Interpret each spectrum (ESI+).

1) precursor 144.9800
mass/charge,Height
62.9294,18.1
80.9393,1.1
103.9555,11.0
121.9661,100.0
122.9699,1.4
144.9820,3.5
Not annotated. tR 697 s.

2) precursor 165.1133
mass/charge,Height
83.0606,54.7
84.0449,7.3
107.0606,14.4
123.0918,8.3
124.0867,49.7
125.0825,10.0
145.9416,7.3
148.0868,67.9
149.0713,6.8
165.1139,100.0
The ion is C8H13N4+. Estimated probability 1.00. tR 703 s.
Annotated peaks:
165.1139: C8H13N4+ (precursor)
148.0868: C8H10N3+ (NH3 lost)
125.0825: C5H9N4+ (C3H4 lost)
124.0867: C6H10N3+ (C2H3N lost)
123.0918: C7H11N2+ (CH2N2 lost)
107.0606: C6H7N2+ (C2H6N2 lost)
83.0606: C4H7N2+ (C4H6N2 lost)

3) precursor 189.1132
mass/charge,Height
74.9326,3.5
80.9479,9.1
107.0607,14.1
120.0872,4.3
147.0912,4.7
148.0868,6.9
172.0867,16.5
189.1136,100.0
The ion is C10H13N4+. Estimated probability 0.99. tR 705 s.
Annotated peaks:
189.1136: C10H13N4+ (precursor)
172.0867: C10H10N3+ (NH3 lost)
148.0868: C8H10N3+ (C2H3N lost)
147.0912: C9H11N2+ (CH2N2 lost)
107.0607: C6H7N2+ (C4H6N2 lost)

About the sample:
Organism or sample type: Rattus
Instrument: Q Exactive
Preparation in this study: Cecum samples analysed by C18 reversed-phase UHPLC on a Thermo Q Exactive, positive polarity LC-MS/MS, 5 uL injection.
Material: cecum
Method: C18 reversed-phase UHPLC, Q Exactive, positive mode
Title: SEED - Rat Cecum
Tags: SEED, CMI, rat, cecum
Repository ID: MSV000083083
